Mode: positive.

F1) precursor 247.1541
m/z=83.0453, I=8; m/z=83.0860, I=58 C6H11+; m/z=84.0887, I=10; m/z=101.0582, I=29; m/z=101.0963, I=24 C6H13O+; m/z=104.1093, I=6; m/z=111.0429, I=68; m/z=117.0706, I=4 C9H9+; m/z=118.0714, I=5; m/z=129.0542, I=100 C6H9O3+; m/z=130.0321, I=4; m/z=130.0534, I=5; m/z=147.0637, I=11; m/z=186.1662, I=5; m/z=205.0014, I=6; m/z=211.1311, I=47; m/z=212.0766, I=5; m/z=217.0705, I=4; m/z=222.9555, I=4; m/z=228.1049, I=8; m/z=228.9500, I=4; m/z=229.1416, I=15
-> The ion is C12H23O5+. Another ion of the same compound would help confirm this. Estimated probability 0.94. Eluted at 173 s.

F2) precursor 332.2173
m/z=84.0805, I=5 C5H10N+; m/z=86.0959, I=68 C5H12N+; m/z=98.0613, I=3; m/z=116.0687, I=4; m/z=120.0812, I=18 C8H10N+; m/z=124.0755, I=12 C7H10NO+; m/z=128.1065, I=8 C7H14NO+; m/z=129.1020, I=8 C6H13N2O+; m/z=132.1009, I=9; m/z=144.0789, I=5; m/z=164.1071, I=11 C10H14NO+; m/z=173.1292, I=100 C8H17N2O2+; m/z=174.1311, I=8; m/z=201.1233, I=46 C9H17N2O3+; m/z=209.1285, I=7; m/z=217.1272, I=3; m/z=219.1353, I=14 C9H19N2O4+; m/z=220.1403, I=5; m/z=227.1729, I=5; m/z=245.1843, I=8; m/z=249.1605, I=6 C14H21N2O2+; m/z=332.2170, I=3 C15H30N3O5+ (precursor)
-> Likely formula C15H29N3O5 ([M+H]+, ion C15H30N3O5+). Estimated probability 0.97. Eluted at 156 s.

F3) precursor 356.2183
m/z=84.0442, I=23 C4H6NO+; m/z=84.0808, I=9 C5H10N+; m/z=86.0962, I=100 C5H12N+; m/z=87.0998, I=8; m/z=98.0965, I=5 C6H12N+; m/z=116.0700, I=5 C5H10NO2+; m/z=120.0807, I=6 C8H10N+; m/z=129.0677, I=5; m/z=129.0978, I=3; m/z=130.0675, I=3; m/z=132.1019, I=100 C6H14NO2+; m/z=133.1040, I=13; m/z=140.0780, I=4; m/z=141.0666, I=4 C6H9N2O2+; m/z=144.0799, I=5; m/z=197.1290, I=59 C10H17N2O2+; m/z=197.1659, I=6 C11H21N2O+; m/z=198.1385, I=5; m/z=225.1202, I=9; m/z=225.1576, I=4; m/z=245.1865, I=7 C12H25N2O3+; m/z=337.1495, I=4
-> The ion is C17H30N3O5+. Estimated probability 1.00. Eluted at 168 s.

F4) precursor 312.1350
m/z=129.0694, I=11 C10H9+; m/z=130.0665, I=5; m/z=144.0819, I=8 C10H10N+; m/z=146.0596, I=8 C9H8NO+; m/z=154.0641, I=6; m/z=155.0711, I=5 C8H11O3+; m/z=156.0803, I=40 C11H10N+; m/z=157.0826, I=6; m/z=167.0739, I=12 C12H9N+•; m/z=168.0800, I=13 C12H10N+; m/z=169.0764, I=6 C11H9N2+; m/z=170.0973, I=5 C12H12N+; m/z=180.0805, I=10 C13H10N+; m/z=182.0955, I=5; m/z=188.0713, I=11 C11H10NO2+; m/z=194.0970, I=25 C14H12N+; m/z=195.0933, I=7; m/z=208.0995, I=5; m/z=221.1082, I=6 C15H13N2+; m/z=295.1082, I=58 C17H15N2O3+; m/z=296.1128, I=10; m/z=312.1345, I=100 C17H18N3O3+ (precursor)
-> Likely formula C17H17N3O3 ([M+H]+, ion C17H18N3O3+). Estimated probability 0.98. Eluted at 176 s.

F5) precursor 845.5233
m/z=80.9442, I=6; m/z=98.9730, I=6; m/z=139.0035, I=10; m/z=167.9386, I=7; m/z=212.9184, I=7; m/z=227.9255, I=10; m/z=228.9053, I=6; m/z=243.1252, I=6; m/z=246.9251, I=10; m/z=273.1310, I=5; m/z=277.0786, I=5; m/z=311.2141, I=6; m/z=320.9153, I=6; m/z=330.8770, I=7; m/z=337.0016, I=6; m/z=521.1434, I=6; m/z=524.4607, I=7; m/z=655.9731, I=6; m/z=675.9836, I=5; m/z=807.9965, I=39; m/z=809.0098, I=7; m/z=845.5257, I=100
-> No confident match or formula. Eluted at 306 s.

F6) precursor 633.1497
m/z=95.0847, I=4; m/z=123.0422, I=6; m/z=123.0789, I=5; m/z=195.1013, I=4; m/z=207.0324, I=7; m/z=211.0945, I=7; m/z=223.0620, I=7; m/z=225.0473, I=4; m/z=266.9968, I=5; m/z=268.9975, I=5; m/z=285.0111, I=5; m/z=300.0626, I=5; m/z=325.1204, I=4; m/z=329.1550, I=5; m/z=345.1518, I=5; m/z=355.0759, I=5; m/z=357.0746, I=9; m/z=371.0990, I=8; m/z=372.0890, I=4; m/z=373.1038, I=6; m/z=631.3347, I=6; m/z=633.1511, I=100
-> No confident match or formula. Eluted at 466 s.

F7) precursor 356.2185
m/z=84.0444, I=13 C4H6NO+; m/z=84.0807, I=3; m/z=86.0962, I=100 C5H12N+; m/z=99.0800, I=2; m/z=110.0709, I=3; m/z=120.0836, I=3; m/z=129.0642, I=2; m/z=132.1017, I=75 C6H14NO2+; m/z=133.1035, I=5; m/z=141.0659, I=2; m/z=154.0638, I=3; m/z=169.0773, I=2; m/z=169.1683, I=3; m/z=189.0397, I=5; m/z=197.1285, I=40 C10H17N2O2+; m/z=198.1307, I=5; m/z=223.1411, I=3; m/z=225.1250, I=13 C11H17N2O3+; m/z=225.1602, I=2; m/z=245.1896, I=5; m/z=286.1457, I=2; m/z=341.1255, I=4
-> The ion is C17H30N3O5+. Estimated probability 1.00. Eluted at 170 s.

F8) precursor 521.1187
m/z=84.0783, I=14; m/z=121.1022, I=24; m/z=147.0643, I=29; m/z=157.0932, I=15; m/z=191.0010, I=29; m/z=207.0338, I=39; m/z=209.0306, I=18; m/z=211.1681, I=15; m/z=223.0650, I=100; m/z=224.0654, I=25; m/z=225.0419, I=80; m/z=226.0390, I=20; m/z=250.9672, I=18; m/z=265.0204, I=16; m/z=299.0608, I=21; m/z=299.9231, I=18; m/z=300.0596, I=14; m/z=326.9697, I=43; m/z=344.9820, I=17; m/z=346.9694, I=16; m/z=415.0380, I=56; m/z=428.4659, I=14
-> Unassigned. Eluted at 361 s.

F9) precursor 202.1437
m/z=86.0957, I=74 C5H12N+; m/z=87.0992, I=4; m/z=91.0539, I=3; m/z=123.0812, I=2; m/z=132.1013, I=100 C6H14NO2+; m/z=133.1109, I=2; m/z=134.1083, I=2; m/z=156.1393, I=19 C9H18NO+; m/z=184.1356, I=4; m/z=202.1435, I=13 C10H20NO3+ (precursor)
-> Likely formula C10H19NO3 ([M+H]+, ion C10H20NO3+). Class: Carboxylic acids and derivatives. Estimated probability 0.96. Eluted at 173 s.

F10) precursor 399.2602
m/z=84.0808, I=3 C5H10N+; m/z=86.0961, I=15 C5H12N+; m/z=116.0717, I=2 C5H10NO2+; m/z=120.0799, I=3; m/z=127.0860, I=7 C6H11N2O+; m/z=132.0830, I=2; m/z=132.0999, I=3; m/z=143.1178, I=10 C7H15N2O+; m/z=155.0813, I=7 C7H11N2O2+; m/z=159.0904, I=4; m/z=171.1123, I=4; m/z=229.1549, I=100 C11H21N2O3+; m/z=230.1575, I=12; m/z=268.1653, I=5 C13H22N3O3+; m/z=286.1577, I=3; m/z=286.1725, I=3; m/z=399.2624, I=3 C19H35N4O5+ (precursor)
-> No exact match. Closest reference: diprotin A, CCC(C)C(N)C(=O)N1CCCC1C(=O)NC(C(=O)O)C(C)CC ([M+H]+ 342.2387), shifted by +57.0215 (+C2H3NO). (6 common, 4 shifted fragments) So [M+H]+ of C19H34N4O5. The formula is firmer than the structure. Eluted at 158 s.

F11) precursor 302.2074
m/z=75.0553, I=5 C2H7N2O+; m/z=84.0451, I=7 C4H6NO+; m/z=84.0794, I=3; m/z=86.0959, I=85 C5H12N+; m/z=114.0946, I=3; m/z=120.0803, I=14 C8H10N+; m/z=129.1009, I=10; m/z=132.1024, I=24 C6H14NO2+; m/z=136.0748, I=3; m/z=142.1231, I=13 C8H16NO+; m/z=143.1181, I=100 C7H15N2O+; m/z=144.0791, I=5; m/z=144.1178, I=13; m/z=168.0647, I=3; m/z=171.1137, I=35 C8H15N2O2+; m/z=172.1148, I=3; m/z=178.0630, I=4; m/z=188.0734, I=4; m/z=189.1221, I=3; m/z=216.1423, I=3; m/z=247.1198, I=3; m/z=283.1093, I=8
-> Likely formula C14H27N3O4 ([M+H]+, ion C14H28N3O4+). Estimated probability 0.95. Eluted at 155 s.
Structure candidates for C14H27N3O4 [M+H]+, most likely first: Gly-Ile-Ile, CCC(C)C(NC(=O)C(NC(=O)CN)C(C)CC)C(=O)O: 17%; Gly-Leu-Ile, CCC(C)C(NC(=O)C(CC(C)C)NC(=O)CN)C(=O)O: 5%; Gly-Ile-Leu, CCC(C)C(NC(=O)CN)C(=O)NC(CC(C)C)C(=O)O: 4%; none of these: 74%

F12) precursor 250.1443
m/z=81.0695, I=4; m/z=85.0645, I=22 C5H9O+; m/z=93.0689, I=4; m/z=114.9537, I=5; m/z=120.0811, I=100 C8H10N+; m/z=123.0422, I=7; m/z=124.0852, I=5; m/z=128.0643, I=4; m/z=166.0564, I=6; m/z=166.0860, I=88 C9H12NO2+; m/z=167.0861, I=6 C13H11+; m/z=177.0943, I=6; m/z=185.0770, I=7; m/z=188.0732, I=4; m/z=188.9700, I=7; m/z=191.0686, I=4; m/z=192.0908, I=5; m/z=194.0599, I=4; m/z=205.1414, I=4; m/z=223.0152, I=5; m/z=224.9908, I=4; m/z=241.0220, I=5
-> The ion is C14H20NO3+. Class: Carboxylic acids and derivatives. Estimated probability 1.00. Eluted at 188 s.

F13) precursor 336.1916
m/z=86.0961, I=53 C5H12N+; m/z=120.0806, I=100 C8H10N+; m/z=121.0840, I=8; m/z=124.0750, I=14 C7H10NO+; m/z=132.1015, I=7 C6H14NO2+; m/z=136.0618, I=86; m/z=137.0642, I=6; m/z=143.1171, I=72; m/z=144.0802, I=5 C10H10N+; m/z=144.1214, I=5; m/z=148.0609, I=28 C5H10NO4+; m/z=149.0644, I=5; m/z=164.1064, I=14 C10H14NO+; m/z=166.0864, I=35 C9H12NO2+; m/z=171.1118, I=19; m/z=177.1025, I=45 C10H13N2O+; m/z=204.1248, I=61; m/z=205.0996, I=11; m/z=205.1267, I=7; m/z=209.1288, I=8 C11H17N2O2+; m/z=249.1578, I=5; m/z=279.1732, I=4
-> Likely formula C17H25N3O4 ([M+H]+, ion C17H26N3O4+). Estimated probability 0.97. Eluted at 160 s.
Structure candidates for C17H25N3O4 [M+H]+, most likely first: Gly-Leu-Phe, CC(C)CC(NC(=O)CN)C(=O)NC(Cc1ccccc1)C(=O)O: 9%; Gly-Phe-Leu, CC(C)CC(NC(=O)C(Cc1ccccc1)NC(=O)CN)C(=O)O: 4%; none of these: 87%

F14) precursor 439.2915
m/z=86.0958, I=60 C5H12N+; m/z=98.0601, I=8 C5H8NO+; m/z=110.0709, I=5 C5H8N3+; m/z=120.0795, I=24; m/z=126.0549, I=10 C6H8NO2+; m/z=128.1062, I=10; m/z=129.1029, I=8 C6H13N2O+; m/z=169.1322, I=5; m/z=183.1493, I=46 C10H19N2O+; m/z=184.1546, I=5; m/z=201.1254, I=5; m/z=211.1443, I=83 C11H19N2O2+; m/z=212.1470, I=10; m/z=215.1384, I=5 C10H19N2O3+; m/z=229.1555, I=88 C11H21N2O3+; m/z=230.1585, I=11; m/z=233.1651, I=7 C14H21N2O+; m/z=308.1976, I=5 C16H26N3O3+; m/z=321.1797, I=10 C17H25N2O4+; m/z=326.2076, I=100 C16H28N3O4+; m/z=327.2107, I=13; m/z=439.2926, I=44 C22H39N4O5+ (precursor)
-> Likely formula C22H38N4O5 ([M+H]+, ion C22H39N4O5+). Class: Polypeptides. Estimated probability 0.99. Eluted at 160 s.

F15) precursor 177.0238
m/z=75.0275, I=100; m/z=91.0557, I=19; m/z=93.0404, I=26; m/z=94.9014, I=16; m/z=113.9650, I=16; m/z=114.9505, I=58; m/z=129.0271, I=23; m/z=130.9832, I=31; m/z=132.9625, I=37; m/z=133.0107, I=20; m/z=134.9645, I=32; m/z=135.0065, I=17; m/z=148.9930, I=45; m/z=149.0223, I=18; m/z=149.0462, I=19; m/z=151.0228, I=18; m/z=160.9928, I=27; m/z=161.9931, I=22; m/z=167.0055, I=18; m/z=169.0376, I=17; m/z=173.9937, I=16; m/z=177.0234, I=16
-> No confident match or formula. Eluted at 276 s.

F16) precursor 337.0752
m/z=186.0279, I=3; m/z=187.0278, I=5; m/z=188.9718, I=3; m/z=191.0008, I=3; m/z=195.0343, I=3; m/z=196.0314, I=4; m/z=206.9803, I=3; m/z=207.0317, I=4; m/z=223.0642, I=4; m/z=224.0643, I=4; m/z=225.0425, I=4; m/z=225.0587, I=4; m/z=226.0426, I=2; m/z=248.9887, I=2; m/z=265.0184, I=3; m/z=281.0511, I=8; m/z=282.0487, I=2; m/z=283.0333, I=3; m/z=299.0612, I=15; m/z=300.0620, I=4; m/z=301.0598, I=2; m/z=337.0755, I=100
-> Unassigned. Eluted at 272 s.

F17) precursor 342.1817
m/z=100.1119, I=6 C6H14N+; m/z=110.0955, I=11; m/z=130.0652, I=14 C9H8N+; m/z=144.0815, I=13 C10H10N+; m/z=146.0597, I=19 C9H8NO+; m/z=156.0807, I=23 C11H10N+; m/z=167.0739, I=10; m/z=168.0803, I=20 C12H10N+; m/z=169.0757, I=76 C11H9N2+; m/z=170.0606, I=12 C11H8NO+; m/z=170.0789, I=8; m/z=171.0914, I=9 C11H11N2+; m/z=183.0608, I=7; m/z=183.0909, I=19 C12H11N2+; m/z=188.0708, I=18 C11H10NO2+; m/z=215.0824, I=48 C12H11N2O2+; m/z=217.0951, I=12; m/z=229.0959, I=18; m/z=297.1607, I=6 C18H21N2O2+; m/z=314.1880, I=100 C18H24N3O2+; m/z=315.1878, I=19; m/z=342.1790, I=13 C19H24N3O3+ (precursor)
-> Likely formula C19H23N3O3 ([M+H]+, ion C19H24N3O3+). Estimated probability 0.96. Eluted at 173 s.

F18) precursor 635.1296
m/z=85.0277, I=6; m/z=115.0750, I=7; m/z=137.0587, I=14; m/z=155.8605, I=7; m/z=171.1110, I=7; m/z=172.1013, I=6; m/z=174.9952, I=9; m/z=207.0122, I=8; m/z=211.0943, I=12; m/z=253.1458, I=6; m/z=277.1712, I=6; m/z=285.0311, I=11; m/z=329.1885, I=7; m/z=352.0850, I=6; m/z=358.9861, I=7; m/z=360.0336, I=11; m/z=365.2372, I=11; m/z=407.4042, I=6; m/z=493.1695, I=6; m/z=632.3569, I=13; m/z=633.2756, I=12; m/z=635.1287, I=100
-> Unknown. Eluted at 411 s.

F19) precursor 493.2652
m/z=84.0801, I=6 C5H10N+; m/z=86.0963, I=35 C5H12N+; m/z=110.0702, I=6; m/z=120.0801, I=100 C8H10N+; m/z=121.0871, I=10 C5H13O3+; m/z=130.0652, I=11 C9H8N+; m/z=144.0790, I=8; m/z=172.0745, I=8; m/z=175.0856, I=7; m/z=187.0892, I=6; m/z=190.0838, I=6; m/z=217.0956, I=8; m/z=229.1192, I=7 C10H17N2O4+; m/z=229.1541, I=6 C11H21N2O3+; m/z=231.1699, I=40 C11H23N2O3+; m/z=235.1077, I=52 C12H15N2O3+; m/z=236.1103, I=10; m/z=263.1025, I=94 C13H15N2O4+; m/z=264.1057, I=11; m/z=317.1479, I=6; m/z=362.1729, I=18 C18H24N3O5+; m/z=493.2703, I=11 C24H37N4O7+ (precursor)
-> Likely formula C24H36N4O7 ([M+H]+, ion C24H37N4O7+). Class: Polypeptides. Estimated probability 0.97. Eluted at 168 s.

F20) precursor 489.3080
m/z=84.0417, I=7; m/z=86.0960, I=100 C5H12N+; m/z=96.0437, I=6 C5H6NO+; m/z=120.0813, I=23 C8H10N+; m/z=130.0650, I=8 C9H8N+; m/z=136.0748, I=10; m/z=146.0598, I=6 C9H8NO+; m/z=159.0910, I=16 C10H11N2+; m/z=166.0883, I=9; m/z=183.1481, I=71; m/z=205.0954, I=6; m/z=211.1452, I=66 C11H19N2O2+; m/z=229.1541, I=18 C11H21N2O3+; m/z=245.0973, I=7 C18H13O+; m/z=263.1421, I=20; m/z=279.1714, I=16 C15H23N2O3+; m/z=318.1813, I=6 C17H24N3O3+; m/z=324.2300, I=17; m/z=376.2246, I=42 C20H30N3O4+; m/z=377.2307, I=10; m/z=487.2848, I=6; m/z=489.3084, I=57 C26H41N4O5+ (precursor)
-> Likely formula C26H40N4O5 ([M+H]+, ion C26H41N4O5+). Class: Polypeptides. Estimated probability 0.90. Eluted at 171 s.

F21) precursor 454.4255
m/z=82.0634, I=8; m/z=95.0868, I=8; m/z=111.0779, I=7; m/z=123.0420, I=25; m/z=123.0795, I=9; m/z=138.1262, I=30; m/z=166.1230, I=62 C10H16NO+; m/z=171.1158, I=7; m/z=184.1321, I=45; m/z=203.1437, I=8 C14H19O+; m/z=239.0898, I=8; m/z=268.2981, I=15; m/z=270.3156, I=18 C18H40N+; m/z=271.3142, I=14; m/z=346.2486, I=7; m/z=352.3516, I=9; m/z=408.4240, I=10; m/z=413.2643, I=11; m/z=414.2808, I=7; m/z=436.4160, I=100 C28H54NO2+; m/z=437.4181, I=32; m/z=454.4248, I=27 C28H56NO3+ (precursor)
-> The ion is C28H56NO3+. Estimated probability 0.96. Eluted at 478 s.

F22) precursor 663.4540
m/z=123.0379, I=7; m/z=147.1192, I=5; m/z=179.0687, I=4; m/z=181.0844, I=6; m/z=233.0338, I=7; m/z=237.1124, I=8; m/z=251.0461, I=16; m/z=327.0787, I=40 C18H16O4P+; m/z=328.0765, I=11; m/z=383.1400, I=50 C22H24O4P+; m/z=384.1418, I=8; m/z=439.2054, I=72 C26H32O4P+; m/z=440.2028, I=18; m/z=495.2661, I=54 C30H40O4P+; m/z=496.2673, I=18; m/z=551.3307, I=37 C34H48O4P+; m/z=552.3378, I=10 C34H49O4P+•; m/z=607.3896, I=91 C38H56O4P+; m/z=608.3932, I=43; m/z=643.5859, I=5; m/z=661.3365, I=10; m/z=663.4561, I=100 C42H64O4P+ (precursor)
-> C42H63O4P, [M+H]+: Tris(2,4-di-tert-butylphenyl)phosphate or an isomer (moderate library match). c1(OP(=O)(Oc2ccc(C(C)(C)C)cc2C(C)(C)C)Oc2ccc(C(C)(C)C)cc2C(C)(C)C)ccc(C(C)(C)C)cc1C(C)(C)C. Compound class: Organic acids and derivatives > Organic phosphoric acids and derivatives. Eluted at 511 s.

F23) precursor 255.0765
m/z=84.0806, I=1; m/z=105.0677, I=1; m/z=127.0534, I=3 C10H7+; m/z=128.0516, I=2; m/z=140.0498, I=2 C10H6N+; m/z=153.0588, I=2; m/z=154.0639, I=21; m/z=155.0651, I=2; m/z=164.0510, I=2; m/z=179.0605, I=6 C12H7N2+; m/z=180.0671, I=1; m/z=181.0754, I=44 C12H9N2+; m/z=182.0596, I=4 C12H8NO+; m/z=182.0817, I=6; m/z=209.0702, I=47 C13H9N2O+; m/z=210.0734, I=5; m/z=227.0822, I=43 C13H11N2O2+; m/z=228.0854, I=6; m/z=237.0673, I=45 C14H9N2O2+; m/z=238.0726, I=8; m/z=239.1326, I=1; m/z=255.0764, I=100 C14H11N2O3+ (precursor)
-> Likely formula C14H10N2O3 ([M+H]+, ion C14H11N2O3+). Estimated probability 0.95. Eluted at 196 s.
Structure candidates for C14H10N2O3 [M+H]+, most likely first: 9H-Pyrido(3,4-b)indole-3-carboxylic acid, 1-acetyl-, CC(=O)c1nc(C(=O)O)cc2c1[nH]c1ccccc12: 15%; O=C(O)c1cc2c([nH]c3ccccc32)c(C=CO)n1 (in silico): 10%; none of these: 75%

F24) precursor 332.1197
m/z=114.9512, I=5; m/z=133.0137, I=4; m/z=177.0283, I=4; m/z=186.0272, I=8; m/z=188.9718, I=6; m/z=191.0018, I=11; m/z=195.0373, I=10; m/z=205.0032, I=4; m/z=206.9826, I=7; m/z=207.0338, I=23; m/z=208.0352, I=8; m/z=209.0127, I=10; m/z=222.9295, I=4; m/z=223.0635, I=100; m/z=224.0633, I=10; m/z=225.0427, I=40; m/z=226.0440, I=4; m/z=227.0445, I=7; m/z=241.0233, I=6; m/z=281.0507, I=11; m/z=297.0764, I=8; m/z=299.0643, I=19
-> Unknown. Eluted at 278 s.

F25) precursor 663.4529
m/z=109.1034, I=8; m/z=113.0599, I=16; m/z=123.0418, I=10; m/z=147.1164, I=7; m/z=197.0746, I=10; m/z=251.0469, I=19; m/z=279.1172, I=8; m/z=283.1130, I=7; m/z=327.0787, I=59 C18H16O4P+; m/z=328.0819, I=10; m/z=329.1656, I=9; m/z=383.1430, I=37 C22H24O4P+; m/z=384.1445, I=12; m/z=439.2022, I=63 C26H32O4P+; m/z=440.2079, I=26; m/z=495.2648, I=65 C30H40O4P+; m/z=496.2717, I=13 C30H41O4P+•; m/z=551.3320, I=47 C34H48O4P+; m/z=552.3384, I=7; m/z=607.3941, I=91 C38H56O4P+; m/z=608.3968, I=18; m/z=663.4536, I=100
-> Formula C42H63O4P, ion [M+H]+. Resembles Tris(2,4-di-tert-butylphenyl)phosphate (CC(C)(C)c1ccc(OP(=O)(Oc2ccc(C(C)(C)C)cc2C(C)(C)C)Oc2ccc(C(C)(C)C)cc2C(C)(C)C)c(C(C)(C)C)c1) but not peak for peak; possibly an isomer. Class: Organic acids and derivatives > Organic phosphoric acids and derivatives. Eluted at 509 s.

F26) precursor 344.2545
m/z=84.0788, I=10; m/z=86.0965, I=100 C5H12N+; m/z=87.1003, I=7; m/z=115.0874, I=5 C5H11N2O+; m/z=120.0805, I=18 C8H10N+; m/z=128.1058, I=7; m/z=129.1008, I=7; m/z=130.0639, I=6; m/z=132.1015, I=41 C6H14NO2+; m/z=136.0740, I=4; m/z=144.0807, I=4 C10H10N+; m/z=169.1724, I=6; m/z=183.1136, I=19 C9H15N2O2+; m/z=185.1653, I=50 C10H21N2O+; m/z=197.1619, I=10; m/z=212.1140, I=5; m/z=213.1251, I=4 C10H17N2O3+; m/z=213.1604, I=28 C11H21N2O2+; m/z=214.1618, I=6; m/z=231.1710, I=8 C11H23N2O3+; m/z=327.1037, I=4; m/z=342.1808, I=5
-> Likely formula C17H33N3O4 ([M+H]+, ion C17H34N3O4+). Estimated probability 0.96. Eluted at 161 s.

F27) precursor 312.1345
m/z=129.0690, I=5; m/z=144.0801, I=2 C10H10N+; m/z=146.0593, I=3 C9H8NO+; m/z=154.0647, I=2 C11H8N+; m/z=156.0802, I=14 C11H10N+; m/z=157.0841, I=2; m/z=167.0728, I=5 C12H9N+•; m/z=168.0817, I=6 C12H10N+; m/z=169.0782, I=2; m/z=170.0961, I=2 C12H12N+; m/z=180.0806, I=5 C13H10N+; m/z=181.0878, I=2; m/z=188.0709, I=8 C11H10NO2+; m/z=194.0972, I=6 C14H12N+; m/z=195.0936, I=2; m/z=204.0793, I=2; m/z=223.0867, I=2 C14H11N2O+; m/z=266.1316, I=1; m/z=267.1156, I=1; m/z=295.1091, I=30 C17H15N2O3+; m/z=296.1113, I=5; m/z=312.1354, I=100 C17H18N3O3+ (precursor)
-> The ion is C17H18N3O3+. Estimated probability 0.99. Eluted at 177 s.

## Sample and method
Source: Eggerthella lenta
MS platform: maXis
Preparation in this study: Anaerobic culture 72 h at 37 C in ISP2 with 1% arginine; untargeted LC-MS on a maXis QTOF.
Sample: strain: CC82BHI2; time: 72 h; setting: anaerobic, 37 C; method: maXis; medium: ISP2 with 1% arginine
Project: UCSF E lenta cultures of 30 isolates
Keywords: culture
